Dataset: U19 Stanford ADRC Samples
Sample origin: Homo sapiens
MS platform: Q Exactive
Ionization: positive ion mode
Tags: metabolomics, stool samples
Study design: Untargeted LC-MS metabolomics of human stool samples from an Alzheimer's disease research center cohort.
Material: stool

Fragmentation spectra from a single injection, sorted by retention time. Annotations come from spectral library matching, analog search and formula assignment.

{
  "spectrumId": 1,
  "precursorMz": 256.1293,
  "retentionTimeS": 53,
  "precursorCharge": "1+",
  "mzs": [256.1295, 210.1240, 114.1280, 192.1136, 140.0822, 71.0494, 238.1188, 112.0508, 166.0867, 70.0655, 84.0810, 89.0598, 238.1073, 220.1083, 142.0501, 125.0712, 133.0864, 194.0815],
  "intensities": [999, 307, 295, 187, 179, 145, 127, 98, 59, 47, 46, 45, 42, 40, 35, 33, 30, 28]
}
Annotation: C11H18N3O4+; most likely C11H17N3O4 as [M+H]+. No structure assigned. Confidence 0.92.
Annotated peaks: 70.0655 = C4H8N+; 71.0494 = C4H7O+; 84.0810 = C5H10N+; 89.0598 = C4H9O2+; 112.0508 = C4H6N3O+; 114.1280 = C7H16N+; 125.0712 = C6H9N2O+; 133.0864 = C6H13O3+; 140.0822 = C6H10N3O+; 142.0501 = C6H8NO3+; 166.0867 = C9H12NO2+ (C2H6N2O2 lost); 192.1136 = C10H14N3O+ (CH2O2 + H2O lost); 194.0815 = C10H12NO3+ (CH6N2O lost); 210.1240 = C10H16N3O2+ (CH2O2 lost); 220.1083 = C11H14N3O2+ (2 H2O lost); 238.1188 = C11H16N3O3+ (H2O lost); 256.1295 = C11H18N3O4+ precursor

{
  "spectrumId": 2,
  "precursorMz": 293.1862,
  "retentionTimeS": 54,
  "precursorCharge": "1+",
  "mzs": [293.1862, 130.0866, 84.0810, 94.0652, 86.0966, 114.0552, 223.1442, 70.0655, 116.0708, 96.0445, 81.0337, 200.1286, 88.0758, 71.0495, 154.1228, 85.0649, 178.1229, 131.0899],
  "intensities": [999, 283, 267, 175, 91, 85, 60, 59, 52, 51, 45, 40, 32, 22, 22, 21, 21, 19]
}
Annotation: Ion formula C16H25N2O3+; adduct and structure open. Confidence 0.99.
Annotated peaks: 70.0655 = C4H8N+; 71.0495 = C4H7O+; 81.0337 = C5H5O+; 84.0810 = C5H10N+; 85.0649 = C5H9O+; 86.0966 = C5H12N+; 88.0758 = C4H10NO+; 94.0652 = C6H8N+; 96.0445 = C5H6NO+; 114.0552 = C5H8NO2+; 116.0708 = C5H10NO2+; 130.0866 = C6H12NO2+; 154.1228 = C9H16NO+; 178.1229 = C11H16NO+; 200.1286 = C10H18NO3+ (C6H7N lost); 223.1442 = C12H19N2O2+ (C4H6O lost); 293.1862 = C16H25N2O3+ precursor

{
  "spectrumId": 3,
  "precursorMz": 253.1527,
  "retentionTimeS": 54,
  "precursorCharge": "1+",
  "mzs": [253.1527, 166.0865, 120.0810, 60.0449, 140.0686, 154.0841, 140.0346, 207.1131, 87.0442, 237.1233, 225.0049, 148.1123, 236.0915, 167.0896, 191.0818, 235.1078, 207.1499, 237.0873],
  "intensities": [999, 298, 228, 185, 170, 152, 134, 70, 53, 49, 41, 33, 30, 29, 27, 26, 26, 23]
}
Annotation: C11H22N2NaO3+; most likely C11H22N2O3 as [M+Na]+. No structure assigned. Confidence 0.95.
Annotated peaks: 60.0449 = C2H6NO+; 87.0442 = C4H7O2+; 120.0810 = C8H10N+; 140.0686 = C5H11NNaO2+; 148.1123 = C10H14N+; 154.0841 = C6H13NNaO2+ (C5H9NO lost); 166.0865 = C9H12NO2+ (C2H10NNaO lost); 253.1527 = C11H22N2NaO3+ precursor
Possible structures for C11H22N2O3 [M+Na]+ (probability): ValylIsoleucine, CCC(C)C(NC(=O)C(N)C(C)C)C(=O)O, p=0.05; Valylleucine, CC(C)CC(NC(=O)C(N)C(C)C)C(=O)O, p=0.04; H-Ile-Val-OH, CCC(C)C(N)C(=O)NC(C(=O)O)C(C)C, p=0.03; Leucylvaline, CC(C)CC(N)C(=O)NC(C(=O)O)C(C)C, p=0.03; something else, p=0.85

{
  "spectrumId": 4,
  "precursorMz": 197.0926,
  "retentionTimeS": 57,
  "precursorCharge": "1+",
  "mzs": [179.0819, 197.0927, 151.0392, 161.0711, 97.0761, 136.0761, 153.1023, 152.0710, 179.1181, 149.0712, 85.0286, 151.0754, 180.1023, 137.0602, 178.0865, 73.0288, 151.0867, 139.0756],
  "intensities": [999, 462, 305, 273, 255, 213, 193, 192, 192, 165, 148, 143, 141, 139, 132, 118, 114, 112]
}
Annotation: Ion formula C9H13N2O3+; adduct and structure open. Confidence 0.94.
Annotated peaks: 73.0288 = C3H5O2+; 85.0286 = C4H5O2+; 97.0761 = C5H9N2+; 136.0761 = C8H10NO+ (CH3NO2 lost); 137.0602 = C8H9O2+ (CH4N2O lost); 139.0756 = C8H11O2+ (CH2N2O lost); 149.0712 = C8H9N2O+ (CH4O2 lost); 151.0392 = C8H7O3+ (CH6N2 lost); 151.0867 = C8H11N2O+ (CH2O2 lost); 152.0710 = C8H10NO2+ (CH3NO lost); 153.1023 = C8H13N2O+ (CO2 lost); 161.0711 = C9H9N2O+ (2 H2O lost); 179.0819 = C9H11N2O2+ (H2O lost); 197.0927 = C9H13N2O3+ precursor

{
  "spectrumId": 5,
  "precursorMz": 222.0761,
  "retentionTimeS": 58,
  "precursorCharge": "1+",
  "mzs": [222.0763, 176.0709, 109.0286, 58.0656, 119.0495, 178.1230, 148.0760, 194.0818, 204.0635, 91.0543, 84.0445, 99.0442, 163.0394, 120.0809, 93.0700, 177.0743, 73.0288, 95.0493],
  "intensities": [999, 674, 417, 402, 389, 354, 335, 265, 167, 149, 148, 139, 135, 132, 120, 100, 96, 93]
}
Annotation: Ion formula C11H12NO4+; adduct and structure open. Confidence 1.00.
Annotated peaks: 58.0656 = C3H8N+; 73.0288 = C3H5O2+; 84.0445 = C4H6NO+; 91.0543 = C7H7+; 93.0700 = C7H9+; 95.0493 = C6H7O+; 99.0442 = C5H7O2+; 109.0286 = C6H5O2+; 119.0495 = C8H7O+; 120.0809 = C8H10N+; 148.0760 = C9H10NO+ (C2H2O3 lost); 163.0394 = C9H7O3+ (C2H5NO lost); 176.0709 = C10H10NO2+ (CH2O2 lost); 194.0818 = C10H12NO3+ (CO lost); 222.0763 = C11H12NO4+ precursor

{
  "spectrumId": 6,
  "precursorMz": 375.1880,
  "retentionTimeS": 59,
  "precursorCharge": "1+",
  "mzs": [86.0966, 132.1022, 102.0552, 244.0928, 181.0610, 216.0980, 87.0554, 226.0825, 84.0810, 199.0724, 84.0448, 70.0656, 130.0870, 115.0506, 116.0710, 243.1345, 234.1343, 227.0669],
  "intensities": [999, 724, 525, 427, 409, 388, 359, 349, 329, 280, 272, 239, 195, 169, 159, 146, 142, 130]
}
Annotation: C15H27N4O7+; most likely C15H26N4O7 as [M+H]+. No structure assigned. Confidence 0.97.
Annotated peaks: 70.0656 = C4H8N+; 84.0448 = C4H6NO+; 84.0810 = C5H10N+; 86.0966 = C5H12N+; 87.0554 = C3H7N2O+; 102.0552 = C4H8NO2+; 115.0506 = C4H7N2O2+; 116.0710 = C5H10NO2+; 130.0870 = C6H12NO2+; 132.1022 = C6H14NO2+; 181.0610 = C8H9N2O3+; 199.0724 = C8H11N2O4+; 216.0980 = C8H14N3O4+; 226.0825 = C9H12N3O4+; 227.0669 = C9H11N2O5+; 234.1343 = C10H20NO5+; 243.1345 = C11H19N2O4+; 244.0928 = C9H14N3O5+
Possible structures for C15H26N4O7 [M+H]+ (probability): Asn-Glu-Ile, CCC(C)C(NC(=O)C(CCC(=O)O)NC(=O)C(N)CC(N)=O)C(=O)O, p=0.09; Asn-Glu-Leu, CC(C)CC(NC(=O)C(CCC(=O)O)NC(=O)C(N)CC(N)=O)C(=O)O, p=0.06; something else, p=0.85

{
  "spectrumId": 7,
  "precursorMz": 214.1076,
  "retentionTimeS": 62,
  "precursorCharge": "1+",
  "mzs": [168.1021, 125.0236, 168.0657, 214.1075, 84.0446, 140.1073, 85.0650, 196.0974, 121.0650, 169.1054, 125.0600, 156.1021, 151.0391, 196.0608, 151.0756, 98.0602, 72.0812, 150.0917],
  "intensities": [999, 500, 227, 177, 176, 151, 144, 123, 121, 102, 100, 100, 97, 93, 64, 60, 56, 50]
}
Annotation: C10H16NO4+; most likely C10H15NO4 as [M+H]+. No structure assigned. Confidence 0.74.
Annotated peaks: 72.0812 = C4H10N+; 84.0446 = C4H6NO+; 85.0650 = C5H9O+; 98.0602 = C5H8NO+; 121.0650 = C8H9O+ (C2H7NO3 lost); 125.0236 = C6H5O3+ (C4H11NO lost); 125.0600 = C7H9O2+ (C3H7NO2 lost); 140.1073 = C8H14NO+ (C2H2O3 lost); 150.0917 = C9H12NO+ (CH2O2 + H2O lost); 151.0391 = C8H7O3+ (C2H9NO lost); 151.0756 = C9H11O2+ (CH5NO2 lost); 156.1021 = C8H14NO2+ (C2H2O2 lost); 168.0657 = C8H10NO3+ (C2H6O lost); 168.1021 = C9H14NO2+ (CH2O2 lost); 196.0974 = C10H14NO3+ (H2O lost); 214.1075 = C10H16NO4+ precursor

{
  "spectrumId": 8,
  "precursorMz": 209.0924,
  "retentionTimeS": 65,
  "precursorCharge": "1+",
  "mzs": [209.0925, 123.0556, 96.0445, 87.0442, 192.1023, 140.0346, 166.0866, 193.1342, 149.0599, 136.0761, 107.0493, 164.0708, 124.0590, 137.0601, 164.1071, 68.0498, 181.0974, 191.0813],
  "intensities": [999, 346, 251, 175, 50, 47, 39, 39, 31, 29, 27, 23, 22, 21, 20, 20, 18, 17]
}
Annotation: Ion formula C10H13N2O3+; adduct and structure open. Confidence 0.99.
Annotated peaks: 68.0498 = C4H6N+; 87.0442 = C4H7O2+; 96.0445 = C5H6NO+; 107.0493 = C7H7O+; 123.0556 = C6H7N2O+ (C4H6O2 lost); 136.0761 = C8H10NO+ (C2H3NO2 lost); 137.0601 = C8H9O2+ (C2H4N2O lost); 140.0346 = C6H6NO3+ (C4H7N lost); 149.0599 = C9H9O2+ (CH4N2O lost); 164.0708 = C9H10NO2+ (CH3NO lost); 166.0866 = C9H12NO2+ (HNCO lost); 181.0974 = C9H13N2O2+ (CO lost); 191.0813 = C10H11N2O2+ (H2O lost); 209.0925 = C10H13N2O3+ precursor

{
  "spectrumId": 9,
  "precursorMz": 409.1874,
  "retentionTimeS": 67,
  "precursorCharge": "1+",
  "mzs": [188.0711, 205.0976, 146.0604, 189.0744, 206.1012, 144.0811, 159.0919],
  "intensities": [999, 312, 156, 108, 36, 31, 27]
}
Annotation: Ion formula C22H25N4O4+; adduct and structure open. Confidence 0.99.
Annotated peaks: 146.0604 = C9H8NO+; 188.0711 = C11H10NO2+; 205.0976 = C11H13N2O2+
Possible structures for C11H12N2O2 [2M+H]+ (probability): Tryptophan, NC(Cc1c[nH]c2ccccc12)C(=O)O, p=0.30; something else, p=0.70

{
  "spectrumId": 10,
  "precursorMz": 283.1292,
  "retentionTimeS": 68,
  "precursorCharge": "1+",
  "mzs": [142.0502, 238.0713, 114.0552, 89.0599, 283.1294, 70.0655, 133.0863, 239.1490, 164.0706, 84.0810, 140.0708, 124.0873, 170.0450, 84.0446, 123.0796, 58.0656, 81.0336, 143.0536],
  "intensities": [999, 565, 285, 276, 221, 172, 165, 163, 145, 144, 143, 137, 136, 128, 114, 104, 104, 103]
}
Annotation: Ion formula C13H19N2O5+; adduct and structure open. Confidence 0.93.
Annotated peaks: 58.0656 = C3H8N+; 70.0655 = C4H8N+; 81.0336 = C5H5O+; 84.0446 = C4H6NO+; 84.0810 = C5H10N+; 89.0599 = C4H9O2+; 114.0552 = C5H8NO2+; 133.0863 = C6H13O3+; 140.0708 = C7H10NO2+; 142.0502 = C6H8NO3+; 164.0706 = C9H10NO2+; 170.0450 = C7H8NO4+; 238.0713 = C11H12NO5+ (C2H7N lost); 283.1294 = C13H19N2O5+ precursor

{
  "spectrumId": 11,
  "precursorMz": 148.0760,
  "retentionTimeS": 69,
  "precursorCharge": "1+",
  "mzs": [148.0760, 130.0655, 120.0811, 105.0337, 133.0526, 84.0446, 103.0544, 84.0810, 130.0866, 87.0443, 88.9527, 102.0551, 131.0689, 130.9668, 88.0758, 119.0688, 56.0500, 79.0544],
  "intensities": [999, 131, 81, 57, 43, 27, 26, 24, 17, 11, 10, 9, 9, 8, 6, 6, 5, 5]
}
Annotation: C9H10NO+; most likely C9H9NO as [M+H]+. No structure assigned. Likely class: Indoles and derivatives. Confidence 0.93.
Annotated peaks: 56.0500 = C3H6N+ (C6H4O lost); 79.0544 = C6H7+ (C3H3NO lost); 84.0446 = C4H6NO+ (C5H4 lost); 103.0544 = C8H7+ (CH3NO lost); 105.0337 = C7H5O+ (C2H5N lost); 120.0811 = C8H10N+ (CO lost); 130.0655 = C9H8N+ (H2O lost); 133.0526 = C8H7NO+•; 148.0760 = C9H10NO+ precursor
Possible structures for C9H9NO [M+H]+ (probability): 3-methyl-1H-indol-2-ol, Cc1c(O)[nH]c2ccccc12, p=0.20; something else, p=0.80

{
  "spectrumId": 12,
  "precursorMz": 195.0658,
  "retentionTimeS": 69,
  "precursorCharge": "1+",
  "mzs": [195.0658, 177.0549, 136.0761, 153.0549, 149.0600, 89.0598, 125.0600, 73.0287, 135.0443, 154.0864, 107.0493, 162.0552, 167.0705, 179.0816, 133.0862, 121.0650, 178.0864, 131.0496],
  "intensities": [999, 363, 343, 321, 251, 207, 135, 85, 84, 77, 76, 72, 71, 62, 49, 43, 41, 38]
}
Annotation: C10H11O4+; most likely C10H10O4 as [M+H]+. No structure assigned. Confidence 0.96.
Annotated peaks: 73.0287 = C3H5O2+; 107.0493 = C7H7O+ (C3H4O3 lost); 121.0650 = C8H9O+ (C2H2O3 lost); 125.0600 = C7H9O2+ (C3H2O2 lost); 131.0496 = C9H7O+ (CH2O2 + H2O lost); 135.0443 = C8H7O2+ (C2H4O2 lost); 149.0600 = C9H9O2+ (CH2O2 lost); 153.0549 = C8H9O3+ (C2H2O lost); 167.0705 = C9H11O3+ (CO lost); 177.0549 = C10H9O3+ (H2O lost); 195.0658 = C10H11O4+ precursor

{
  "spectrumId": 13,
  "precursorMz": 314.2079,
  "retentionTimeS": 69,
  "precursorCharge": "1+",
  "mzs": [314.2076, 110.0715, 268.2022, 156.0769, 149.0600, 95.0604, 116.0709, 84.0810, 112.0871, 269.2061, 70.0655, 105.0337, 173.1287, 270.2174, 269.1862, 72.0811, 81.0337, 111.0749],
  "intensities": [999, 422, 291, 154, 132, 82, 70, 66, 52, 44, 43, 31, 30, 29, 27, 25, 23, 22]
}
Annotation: Level 3: related to the [M+H]+ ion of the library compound, CCCCCCCCC(=O)NC(Cc1c[nH]cn1)C(=O)O, with +H2O (+18.0106 Da). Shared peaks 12, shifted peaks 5. That gives C15H28N3O4+. The link is tentative.
Annotated peaks: 70.0655 = C4H8N+; 72.0811 = C4H10N+; 84.0810 = C5H10N+; 95.0604 = C5H7N2+; 110.0715 = C5H8N3+; 112.0871 = C5H10N3+; 116.0709 = C5H10NO2+; 156.0769 = C6H10N3O2+; 268.2022 = C14H26N3O2+ (CH2O2 lost); 269.1862 = C14H25N2O3+ (CH3NO lost); 270.2174 = C14H28N3O2+ (CO2 lost); 314.2076 = C15H28N3O4+ precursor

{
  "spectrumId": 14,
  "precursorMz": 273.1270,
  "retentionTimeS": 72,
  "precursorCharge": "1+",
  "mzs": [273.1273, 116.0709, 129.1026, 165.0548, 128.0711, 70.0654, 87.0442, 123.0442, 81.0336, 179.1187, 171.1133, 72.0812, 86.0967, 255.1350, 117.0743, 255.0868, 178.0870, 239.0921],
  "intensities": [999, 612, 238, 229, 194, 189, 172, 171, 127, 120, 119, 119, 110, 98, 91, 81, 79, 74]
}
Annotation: Tentative composition C12H21N2O3S+. Confidence 0.70.
Annotated peaks: 70.0654 = C4H8N+; 72.0812 = C4H10N+; 81.0336 = C5H5O+; 86.0967 = C5H12N+; 87.0442 = C4H7O2+; 116.0709 = C5H10NO2+; 123.0442 = C7H7O2+; 128.0711 = C6H10NO2+; 129.1026 = C6H13N2O+; 165.0548 = C9H9O3+; 171.1133 = C8H15N2O2+; 178.0870 = C10H12NO2+ (C2H9NOS lost); 179.1187 = C10H15N2O+ (C2H6O2S lost); 273.1273 = C12H21N2O3S+ precursor

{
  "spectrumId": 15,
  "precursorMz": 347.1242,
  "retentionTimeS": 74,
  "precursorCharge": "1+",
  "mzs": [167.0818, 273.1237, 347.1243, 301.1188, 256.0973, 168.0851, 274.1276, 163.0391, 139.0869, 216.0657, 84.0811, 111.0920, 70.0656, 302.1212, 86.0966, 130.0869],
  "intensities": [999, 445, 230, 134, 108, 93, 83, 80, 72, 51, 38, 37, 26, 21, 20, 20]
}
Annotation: C17H19N2O6+; most likely C17H18N2O6 as [M+H]+. No structure assigned. Confidence 0.96.
Annotated peaks: 139.0869 = C7H11N2O+; 163.0391 = C9H7O3+; 167.0818 = C8H11N2O2+; 216.0657 = C12H10NO3+; 256.0973 = C15H14NO3+ (C2H5NO3 lost); 273.1237 = C15H17N2O3+ (C2H2O3 lost); 301.1188 = C16H17N2O4+ (CH2O2 lost); 347.1243 = C17H19N2O6+ precursor

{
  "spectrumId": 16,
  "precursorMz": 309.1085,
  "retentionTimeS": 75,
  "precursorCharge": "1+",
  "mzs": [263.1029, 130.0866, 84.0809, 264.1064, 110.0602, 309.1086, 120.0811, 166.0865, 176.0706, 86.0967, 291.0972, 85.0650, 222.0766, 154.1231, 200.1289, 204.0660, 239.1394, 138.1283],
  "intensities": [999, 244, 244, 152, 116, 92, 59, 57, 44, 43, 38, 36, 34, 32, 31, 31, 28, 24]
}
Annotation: C14H17N2O6+; most likely C14H16N2O6 as [M+H]+. No structure assigned. Confidence 0.92.
Annotated peaks: 84.0809 = C5H10N+; 86.0967 = C5H12N+; 110.0602 = C6H8NO+; 120.0811 = C8H10N+; 130.0866 = C6H12NO2+; 166.0865 = C9H12NO2+; 176.0706 = C10H10NO2+; 263.1029 = C13H15N2O4+ (CH2O2 lost); 309.1086 = C14H17N2O6+ precursor

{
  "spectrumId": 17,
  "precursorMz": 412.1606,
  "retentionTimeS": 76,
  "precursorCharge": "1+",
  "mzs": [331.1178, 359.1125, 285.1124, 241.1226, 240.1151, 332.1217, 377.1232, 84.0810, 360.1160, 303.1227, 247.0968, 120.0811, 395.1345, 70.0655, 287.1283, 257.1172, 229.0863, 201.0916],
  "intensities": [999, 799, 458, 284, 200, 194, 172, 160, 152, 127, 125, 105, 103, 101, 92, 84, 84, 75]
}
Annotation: Ion formula C19H26NO9+; adduct and structure open. Confidence 1.00.
Annotated peaks: 201.0916 = C13H13O2+; 229.0863 = C14H13O3+; 240.1151 = C16H16O2+•; 241.1226 = C16H17O2+; 247.0968 = C14H15O4+; 257.1172 = C16H17O3+; 285.1124 = C17H17O4+; 287.1283 = C17H19O4+; 303.1227 = C17H19O5+; 331.1178 = C18H19O6+ (CH7NO3 lost); 359.1125 = C19H19O7+ (2 H2O + NH3 lost); 377.1232 = C19H21O8+ (H2O + NH3 lost); 395.1345 = C19H23O9+ (NH3 lost)

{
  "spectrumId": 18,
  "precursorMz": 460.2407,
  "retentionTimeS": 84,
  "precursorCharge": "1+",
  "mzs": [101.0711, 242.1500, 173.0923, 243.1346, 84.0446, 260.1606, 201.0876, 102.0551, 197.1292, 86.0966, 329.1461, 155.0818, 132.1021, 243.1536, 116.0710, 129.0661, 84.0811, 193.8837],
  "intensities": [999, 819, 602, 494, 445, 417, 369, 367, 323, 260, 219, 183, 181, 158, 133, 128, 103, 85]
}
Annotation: C19H34N5O8+; most likely C19H33N5O8 as [M+H]+. No structure assigned. Confidence 0.98.
Annotated peaks: 84.0446 = C4H6NO+; 84.0811 = C5H10N+; 86.0966 = C5H12N+; 101.0711 = C4H9N2O+; 102.0551 = C4H8NO2+; 116.0710 = C5H10NO2+; 129.0661 = C5H9N2O2+; 132.1021 = C6H14NO2+; 155.0818 = C7H11N2O2+; 173.0923 = C7H13N2O3+; 197.1292 = C10H17N2O2+; 201.0876 = C8H13N2O4+; 242.1500 = C11H20N3O3+; 243.1346 = C11H19N2O4+; 260.1606 = C11H22N3O4+; 329.1461 = C13H21N4O6+

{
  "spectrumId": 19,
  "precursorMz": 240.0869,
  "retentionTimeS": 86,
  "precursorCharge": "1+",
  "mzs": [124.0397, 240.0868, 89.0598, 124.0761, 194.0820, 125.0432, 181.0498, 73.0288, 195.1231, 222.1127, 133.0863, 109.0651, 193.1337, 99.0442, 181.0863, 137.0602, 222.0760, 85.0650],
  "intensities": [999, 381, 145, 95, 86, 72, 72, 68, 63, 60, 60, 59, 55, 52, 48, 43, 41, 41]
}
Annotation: C11H14NO5+; most likely C11H13NO5 as [M+H]+. No structure assigned. Confidence 0.95.
Annotated peaks: 73.0288 = C3H5O2+; 85.0650 = C5H9O+; 89.0598 = C4H9O2+; 99.0442 = C5H7O2+; 109.0651 = C7H9O+; 124.0397 = C6H6NO2+; 124.0761 = C7H10NO+; 137.0602 = C8H9O2+; 181.0498 = C9H9O4+ (C2H5NO lost); 181.0863 = C10H13O3+ (CHNO2 lost); 194.0820 = C10H12NO3+ (CH2O2 lost); 222.0760 = C11H12NO4+ (H2O lost); 240.0868 = C11H14NO5+ precursor

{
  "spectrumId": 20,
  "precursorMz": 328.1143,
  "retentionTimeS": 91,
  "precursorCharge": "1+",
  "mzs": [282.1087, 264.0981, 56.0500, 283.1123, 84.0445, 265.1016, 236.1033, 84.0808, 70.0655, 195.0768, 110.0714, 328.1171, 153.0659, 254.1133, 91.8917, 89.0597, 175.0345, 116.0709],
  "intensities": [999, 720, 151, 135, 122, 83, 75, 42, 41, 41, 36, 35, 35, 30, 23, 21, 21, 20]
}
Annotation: Formula only (level 4): C13H17N3O7, [M+H]+.
Annotated peaks: 56.0500 = C3H6N+; 70.0655 = C4H8N+; 84.0445 = C4H6NO+; 84.0808 = C5H10N+; 195.0768 = C9H11N2O3+; 236.1033 = C11H14N3O3+ (C2H4O4 lost); 264.0981 = C12H14N3O4+ (CH2O2 + H2O lost); 282.1087 = C12H16N3O5+ (CH2O2 lost); 328.1171 = C13H18N3O7+ precursor

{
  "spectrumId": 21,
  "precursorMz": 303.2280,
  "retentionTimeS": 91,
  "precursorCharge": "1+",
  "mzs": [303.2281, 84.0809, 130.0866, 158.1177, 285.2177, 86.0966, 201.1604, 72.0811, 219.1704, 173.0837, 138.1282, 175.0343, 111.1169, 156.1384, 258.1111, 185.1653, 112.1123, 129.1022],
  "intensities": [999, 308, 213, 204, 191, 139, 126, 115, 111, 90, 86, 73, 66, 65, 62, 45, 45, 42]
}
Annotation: C15H31N2O4+; most likely C15H30N2O4 as [M+H]+. No structure assigned. Likely class: Carboxylic acids and derivatives. Confidence 0.82.
Annotated peaks: 72.0811 = C4H10N+; 84.0809 = C5H10N+; 86.0966 = C5H12N+; 111.1169 = C8H15+; 112.1123 = C7H14N+; 129.1022 = C6H13N2O+; 130.0866 = C6H12NO2+; 138.1282 = C9H16N+; 156.1384 = C9H18NO+; 158.1177 = C8H16NO2+; 185.1653 = C10H21N2O+; 201.1604 = C10H21N2O2+; 219.1704 = C10H23N2O3+ (C5H8O lost); 285.2177 = C15H29N2O3+ (H2O lost); 303.2281 = C15H31N2O4+ precursor
Possible structures for C15H30N2O4 [M+H]+ (probability): CCCCCCC(O)CC(=O)NCCCCC(N)C(=O)O (in silico), p=0.05; CCCCCCC(O)CC(=O)NC(CCCCN)C(=O)O (in silico), p=0.05; something else, p=0.90

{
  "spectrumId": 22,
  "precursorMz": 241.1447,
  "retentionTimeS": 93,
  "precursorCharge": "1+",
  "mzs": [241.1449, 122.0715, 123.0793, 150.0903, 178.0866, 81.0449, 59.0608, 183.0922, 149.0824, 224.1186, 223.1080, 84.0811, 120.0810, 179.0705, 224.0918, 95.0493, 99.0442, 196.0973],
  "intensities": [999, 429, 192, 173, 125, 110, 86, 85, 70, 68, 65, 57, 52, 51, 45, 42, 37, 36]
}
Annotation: C14H17N4+; most likely C14H16N4 as [M+H]+. No structure assigned. Confidence 0.72.
Annotated peaks: 59.0608 = C2H7N2+; 81.0449 = C4H5N2+; 84.0811 = C5H10N+; 120.0810 = C8H10N+; 122.0715 = C6H8N3+; 123.0793 = C6H9N3+•; 149.0824 = C7H9N4+ (C7H8 lost); 150.0903 = C7H10N4+•; 183.0922 = C12H11N2+ (C2H6N2 lost); 224.1186 = C14H14N3+ (NH3 lost); 241.1449 = C14H17N4+ precursor

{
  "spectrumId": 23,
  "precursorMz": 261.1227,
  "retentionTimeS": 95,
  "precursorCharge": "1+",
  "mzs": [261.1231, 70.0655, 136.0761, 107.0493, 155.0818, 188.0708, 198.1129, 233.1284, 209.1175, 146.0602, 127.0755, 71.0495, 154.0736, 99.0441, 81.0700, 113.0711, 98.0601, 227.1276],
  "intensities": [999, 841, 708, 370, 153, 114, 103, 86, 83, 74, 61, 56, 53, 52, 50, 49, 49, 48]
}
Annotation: Formula C14H16N2O3, ion [M+H]+. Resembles cyclo(tyrosyl-prolyl) (O=C1C(Cc2ccc(O)cc2)N=C(O)C2CCCN12) but not peak for peak; possibly an isomer.
Annotated peaks: 70.0655 = C4H8N+; 98.0601 = C5H8NO+; 107.0493 = C7H7O+; 113.0711 = C5H9N2O+; 136.0761 = C8H10NO+; 155.0818 = C7H11N2O2+; 233.1284 = C13H17N2O2+ (CO lost); 261.1231 = C14H17N2O3+ precursor

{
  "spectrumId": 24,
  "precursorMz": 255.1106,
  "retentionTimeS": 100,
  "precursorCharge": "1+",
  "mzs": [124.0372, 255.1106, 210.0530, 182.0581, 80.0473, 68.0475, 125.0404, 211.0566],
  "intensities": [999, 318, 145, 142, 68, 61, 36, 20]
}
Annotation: C13H16N2NaO2+; most likely C13H16N2O2 as [M+Na]+. No structure assigned. Likely class: Indoles and derivatives. Confidence 0.97.
Annotated peaks: 68.0475 = C2H7NNa+; 80.0473 = C3H7NNa+; 124.0372 = C4H7NNaO2+; 182.0581 = C10H9NNaO+ (C3H7NO lost); 210.0530 = C11H9NNaO2+ (C2H7N lost); 255.1106 = C13H16N2NaO2+ precursor
Possible structures for C13H16N2O2 [M+Na]+ (probability): 2-(dimethylamino)-3-(1H-indol-3-yl)propanoic acid, CN(C)C(Cc1c[nH]c2ccccc12)C(=O)O, p=0.44; 2-(ethylamino)-3-(1H-indol-3-yl)propanoic acid, CCNC(Cc1c[nH]c2ccccc12)C(=O)O, p=0.07; something else, p=0.49

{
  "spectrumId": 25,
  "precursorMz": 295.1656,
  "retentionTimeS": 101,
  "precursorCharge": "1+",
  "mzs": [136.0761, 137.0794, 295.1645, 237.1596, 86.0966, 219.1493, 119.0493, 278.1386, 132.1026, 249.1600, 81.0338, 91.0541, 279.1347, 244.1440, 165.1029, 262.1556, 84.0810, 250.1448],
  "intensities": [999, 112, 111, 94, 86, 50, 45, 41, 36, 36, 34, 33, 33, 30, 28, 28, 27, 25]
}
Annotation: C15H22N2O4, [M+H]+: H-Tyr-Leu-OH or an isomer (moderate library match). CC(C)CC(NC(=O)C(N)Cc1ccc(O)cc1)C(=O)O Ambiguous: H-Tyr-Ile-OH (CCC(C)C(NC(=O)C(N)Cc1ccc(O)cc1)C(=O)O) fits too.
Annotated peaks: 86.0966 = C5H12N+; 91.0541 = C7H7+; 119.0493 = C8H7O+; 132.1026 = C6H14NO2+; 136.0761 = C8H10NO+; 249.1600 = C14H21N2O2+ (CH2O2 lost); 250.1448 = C14H20NO3+ (CH3NO lost); 278.1386 = C15H20NO4+ (NH3 lost); 295.1645 = C15H23N2O4+ precursor

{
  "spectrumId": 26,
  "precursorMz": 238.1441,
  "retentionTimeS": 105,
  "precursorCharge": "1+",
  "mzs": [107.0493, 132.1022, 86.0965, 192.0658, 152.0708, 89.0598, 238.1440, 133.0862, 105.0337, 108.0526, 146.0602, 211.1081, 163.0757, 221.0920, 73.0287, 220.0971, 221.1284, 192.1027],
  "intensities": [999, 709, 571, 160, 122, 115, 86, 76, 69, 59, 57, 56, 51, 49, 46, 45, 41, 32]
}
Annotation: C13H20NO3+; most likely C13H19NO3 as [M+H]+. No structure assigned. Likely class: Carboxylic acids and derivatives. Confidence 0.95.
Annotated peaks: 73.0287 = C3H5O2+; 86.0965 = C5H12N+; 105.0337 = C7H5O+; 107.0493 = C7H7O+; 132.1022 = C6H14NO2+; 152.0708 = C8H10NO2+ (C5H10O lost); 163.0757 = C10H11O2+ (C3H9NO lost); 238.1440 = C13H20NO3+ precursor

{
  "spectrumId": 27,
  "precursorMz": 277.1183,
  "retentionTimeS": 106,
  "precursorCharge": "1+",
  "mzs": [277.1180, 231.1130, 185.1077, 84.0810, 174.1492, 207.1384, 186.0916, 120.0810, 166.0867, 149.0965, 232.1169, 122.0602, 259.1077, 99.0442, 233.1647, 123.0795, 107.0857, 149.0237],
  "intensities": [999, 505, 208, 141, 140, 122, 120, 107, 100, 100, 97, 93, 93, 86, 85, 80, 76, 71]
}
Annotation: C14H17N2O4+; most likely C14H16N2O4 as [M+H]+. No structure assigned. Confidence 0.84.
Annotated peaks: 84.0810 = C5H10N+; 99.0442 = C5H7O2+; 107.0857 = C8H11+; 120.0810 = C8H10N+; 122.0602 = C7H8NO+; 149.0237 = C8H5O3+; 149.0965 = C10H13O+; 166.0867 = C9H12NO2+; 185.1077 = C12H13N2+ (C2H4O4 lost); 186.0916 = C12H12NO+ (C2H5NO3 lost); 231.1130 = C13H15N2O2+ (CH2O2 lost); 259.1077 = C14H15N2O3+ (H2O lost); 277.1180 = C14H17N2O4+ precursor

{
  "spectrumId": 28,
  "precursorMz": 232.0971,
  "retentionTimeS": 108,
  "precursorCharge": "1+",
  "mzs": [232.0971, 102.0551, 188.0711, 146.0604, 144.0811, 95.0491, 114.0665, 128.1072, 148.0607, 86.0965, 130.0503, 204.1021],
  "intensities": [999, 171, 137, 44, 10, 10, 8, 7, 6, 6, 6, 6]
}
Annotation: Ion formula C13H14NO3+; adduct and structure open. Confidence 0.93.
Annotated peaks: 95.0491 = C6H7O+; 102.0551 = C4H8NO2+; 144.0811 = C10H10N+ (C3H4O3 lost); 146.0604 = C9H8NO+ (C4H6O2 lost); 188.0711 = C11H10NO2+ (C2H4O lost); 232.0971 = C13H14NO3+ precursor

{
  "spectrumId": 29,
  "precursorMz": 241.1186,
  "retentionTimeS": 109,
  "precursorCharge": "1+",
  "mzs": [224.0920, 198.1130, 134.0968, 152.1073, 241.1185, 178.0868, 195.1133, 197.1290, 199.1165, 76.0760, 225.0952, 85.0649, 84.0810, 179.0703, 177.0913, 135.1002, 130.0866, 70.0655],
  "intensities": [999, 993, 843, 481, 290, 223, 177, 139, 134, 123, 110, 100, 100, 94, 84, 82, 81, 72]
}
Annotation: C11H17N2O4+; most likely C11H16N2O4 as [M+H]+. No structure assigned. Confidence 0.83.
Annotated peaks: 70.0655 = C4H8N+; 76.0760 = C3H10NO+; 84.0810 = C5H10N+; 85.0649 = C5H9O+; 130.0866 = C6H12NO2+; 134.0968 = C9H12N+; 152.1073 = C9H14NO+ (C2H3NO3 lost); 178.0868 = C10H12NO2+ (CH5NO2 lost); 179.0703 = C10H11O3+ (CH6N2O lost); 195.1133 = C10H15N2O2+ (CH2O2 lost); 197.1290 = C10H17N2O2+ (CO2 lost); 198.1130 = C10H16NO3+ (HNCO lost); 224.0920 = C11H14NO4+ (NH3 lost); 241.1185 = C11H17N2O4+ precursor
